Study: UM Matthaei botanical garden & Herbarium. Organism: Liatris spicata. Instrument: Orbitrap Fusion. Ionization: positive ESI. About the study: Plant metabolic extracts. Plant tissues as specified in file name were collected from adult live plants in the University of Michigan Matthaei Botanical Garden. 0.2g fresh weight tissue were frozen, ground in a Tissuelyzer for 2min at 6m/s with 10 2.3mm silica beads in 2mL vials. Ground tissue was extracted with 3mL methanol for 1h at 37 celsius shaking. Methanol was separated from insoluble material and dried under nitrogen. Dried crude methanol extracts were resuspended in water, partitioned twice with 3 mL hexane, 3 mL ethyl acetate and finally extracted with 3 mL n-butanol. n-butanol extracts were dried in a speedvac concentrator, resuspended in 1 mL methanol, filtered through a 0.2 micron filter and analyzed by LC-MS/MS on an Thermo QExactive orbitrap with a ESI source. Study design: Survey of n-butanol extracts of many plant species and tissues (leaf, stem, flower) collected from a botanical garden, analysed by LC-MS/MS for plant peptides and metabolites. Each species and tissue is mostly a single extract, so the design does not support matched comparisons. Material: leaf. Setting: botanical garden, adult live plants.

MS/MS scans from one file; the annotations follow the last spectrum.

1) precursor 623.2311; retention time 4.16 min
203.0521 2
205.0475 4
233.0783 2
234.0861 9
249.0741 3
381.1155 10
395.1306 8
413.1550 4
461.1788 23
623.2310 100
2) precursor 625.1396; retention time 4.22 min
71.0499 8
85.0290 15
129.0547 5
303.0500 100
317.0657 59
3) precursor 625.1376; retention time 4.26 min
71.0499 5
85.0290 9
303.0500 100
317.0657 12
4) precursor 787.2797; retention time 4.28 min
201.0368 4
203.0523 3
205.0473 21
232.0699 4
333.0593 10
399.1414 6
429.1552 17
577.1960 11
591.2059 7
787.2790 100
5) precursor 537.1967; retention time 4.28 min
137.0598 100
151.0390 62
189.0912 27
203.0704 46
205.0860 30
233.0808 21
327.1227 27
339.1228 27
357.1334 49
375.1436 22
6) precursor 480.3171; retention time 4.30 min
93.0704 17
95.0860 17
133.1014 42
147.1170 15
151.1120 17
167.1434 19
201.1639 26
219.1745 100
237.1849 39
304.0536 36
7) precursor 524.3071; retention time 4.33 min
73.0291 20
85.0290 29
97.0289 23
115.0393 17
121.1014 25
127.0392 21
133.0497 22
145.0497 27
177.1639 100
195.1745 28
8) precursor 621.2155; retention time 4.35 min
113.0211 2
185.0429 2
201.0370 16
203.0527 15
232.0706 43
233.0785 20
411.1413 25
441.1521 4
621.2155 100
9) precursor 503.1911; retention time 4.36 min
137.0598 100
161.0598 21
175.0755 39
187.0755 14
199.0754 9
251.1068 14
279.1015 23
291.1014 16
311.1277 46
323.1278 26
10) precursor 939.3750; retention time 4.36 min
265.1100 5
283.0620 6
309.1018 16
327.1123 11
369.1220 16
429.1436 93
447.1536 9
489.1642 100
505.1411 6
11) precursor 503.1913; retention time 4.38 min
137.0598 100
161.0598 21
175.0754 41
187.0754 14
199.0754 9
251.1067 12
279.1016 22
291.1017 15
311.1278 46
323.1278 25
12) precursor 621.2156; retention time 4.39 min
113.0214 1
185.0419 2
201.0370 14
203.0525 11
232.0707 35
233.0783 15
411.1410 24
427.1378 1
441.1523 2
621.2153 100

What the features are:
1 (623.2311): Ion C28H40NaO14+, likely [M+Na]+ of C28H40O14; structure open. Class: Lignan glycosides.
Chance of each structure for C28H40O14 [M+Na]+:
  COc1cc(CCCO)cc(OC)c1OC(CO)C(O)c1cc(OC)c(OC2OC(CO)C(O)C(O)C2O)c(OC)c1 (in silico) (16%)
  something else (84%)
Peak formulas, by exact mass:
  205.0475: C9H10NaO4+
  233.0783: C11H14NaO4+
  234.0861: C11H15NaO4+•
  249.0741: C11H14NaO5+
  381.1155: C16H22NaO9+
  461.1788: C22H30NaO9+
  623.2310: C28H40NaO14+ precursor
2 (625.1396): Ion formula C27H29O17+; adduct and structure open. Class: Flavonoids.
Peak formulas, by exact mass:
  71.0499: C4H7O+
  85.0290: C4H5O2+
  129.0547: C6H9O3+
  303.0500: C15H11O7+
  317.0657: C16H13O7+
3 (625.1376): Ion formula C27H29O17+; adduct and structure open. Class: Flavonoids.
Peak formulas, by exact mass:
  71.0499: C4H7O+
  85.0290: C4H5O2+
  303.0500: C15H11O7+
  317.0657: C16H13O7+
4 (787.2797): Ion C37H48NaO17+, likely [M+Na]+ of C37H48O17; structure open. Estimated probability 0.92.
Peak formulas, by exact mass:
  201.0368: C6H10NaO6+
  203.0523: C6H12NaO6+
  205.0473: C9H10NaO4+
  333.0593: C14H14NaO8+
  399.1414: C20H24NaO7+
  429.1552: C23H25O8+
  591.2059: C27H36NaO13+
  787.2790: C37H48NaO17+ precursor
5 (537.1967): Ion C26H33O12+, likely [M+H]+ of C26H32O12; structure open. Class: Lignan glycosides. Estimated probability 0.98.
Chance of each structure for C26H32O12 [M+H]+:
  1-Hydroxypinoresinol 1-O-glucoside, COc1cc(C2OCC3(OC4OC(CO)C(O)C(O)C4O)C(c4ccc(O)c(OC)c4)OCC23)ccc1O (22%)
  COc1cc(C2OCC(C(=O)c3ccc(OC4OC(CO)C(O)C(O)C4O)c(OC)c3)C2CO)ccc1O (7%)
  something else (71%)
Peak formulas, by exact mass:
  137.0598: C8H9O2+
  151.0390: C8H7O3+
  189.0912: C12H13O2+
  203.0704: C12H11O3+
  205.0860: C12H13O3+
  233.0808: C13H13O4+
  327.1227: C19H19O5+
  339.1228: C20H19O5+
  357.1334: C20H21O6+
6 (480.3171): Ion C23H46NO9+, likely [M+NH4]+ of C23H42O9; structure open. Estimated probability 0.93.
Peak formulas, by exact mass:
  93.0704: C7H9+
  95.0860: C7H11+
  133.1014: C10H13+
  147.1170: C11H15+
  151.1120: C10H15O+
  167.1434: C11H19O+
  201.1639: C15H21+
  219.1745: C15H23O+
  237.1849: C15H25O2+
7 (524.3071): Ion C24H46NO11+, likely [M+NH4]+ of C24H42O11; structure open. Class: Prenol lipids. Estimated probability 0.97.
Peak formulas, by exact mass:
  73.0291: C3H5O2+
  85.0290: C4H5O2+
  97.0289: C5H5O2+
  115.0393: C5H7O3+
  121.1014: C9H13+
  127.0392: C6H7O3+
  133.0497: C5H9O4+
  145.0497: C6H9O4+
  177.1639: C13H21+
  195.1745: C13H23O+
8 (621.2155): Ion C28H38NaO14+, likely [M+Na]+ of C28H38O14; structure open. Estimated probability 1.00.
Chance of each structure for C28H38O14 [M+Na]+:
  COc1cc(C(OC2OC(CO)C(O)C(O)C2O)C(CO)Oc2c(OC)cc(C=CCO)cc2OC)cc(OC)c1O (49%)
  COc1cc(C(O)C(COC2OC(CO)C(O)C(O)C2O)Oc2c(OC)cc(CC=CO)cc2OC)cc(OC)c1O (10%)
  COc1cc(C(O)C(COC2C(O)OC(CO)C(O)C2O)Oc2c(OC)cc(C=CCO)cc2OC)cc(OC)c1O (4%)
  something else (37%)
Peak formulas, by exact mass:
  113.0211: C3H6NaO3+
  185.0429: C6H10NaO5+
  201.0370: C6H10NaO6+
  203.0527: C6H12NaO6+
  232.0706: C11H13NaO4+•
  233.0785: C11H14NaO4+
  411.1413: C21H24NaO7+
  441.1521: C22H26NaO8+
  621.2155: C28H38NaO14+ precursor
9 (503.1911): Ion formula C26H31O10+; adduct and structure open.
Peak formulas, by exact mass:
  137.0598: C8H9O2+
  161.0598: C10H9O2+
  175.0755: C11H11O2+
  187.0755: C12H11O2+
  199.0754: C13H11O2+
  251.1068: C17H15O2+
  279.1015: C18H15O3+
  291.1014: C19H15O3+
  311.1277: C19H19O4+
  323.1278: C20H19O4+
10 (939.3750): Unassigned.
11 (503.1913): Ion formula C26H31O10+; adduct and structure open.
Peak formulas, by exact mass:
  137.0598: C8H9O2+
  161.0598: C10H9O2+
  175.0754: C11H11O2+
  187.0754: C12H11O2+
  199.0754: C13H11O2+
  251.1067: C17H15O2+
  279.1016: C18H15O3+
  291.1017: C19H15O3+
  311.1278: C19H19O4+
  323.1278: C20H19O4+
12 (621.2156): Ion C28H38NaO14+, likely [M+Na]+ of C28H38O14; structure open. Estimated probability 1.00.
Chance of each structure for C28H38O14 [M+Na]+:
  COc1cc(C(OC2OC(CO)C(O)C(O)C2O)C(CO)Oc2c(OC)cc(C=CCO)cc2OC)cc(OC)c1O (49%)
  COc1cc(C(O)C(COC2OC(CO)C(O)C(O)C2O)Oc2c(OC)cc(CC=CO)cc2OC)cc(OC)c1O (10%)
  COc1cc(C(O)C(COC2C(O)OC(CO)C(O)C2O)Oc2c(OC)cc(C=CCO)cc2OC)cc(OC)c1O (4%)
  something else (37%)
Peak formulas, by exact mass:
  113.0214: C3H6NaO3+
  185.0419: C6H10NaO5+
  201.0370: C6H10NaO6+
  203.0525: C6H12NaO6+
  232.0707: C11H13NaO4+•
  233.0783: C11H14NaO4+
  427.1378: C21H24NaO8+
  441.1523: C22H26NaO8+
  621.2153: C28H38NaO14+ precursor
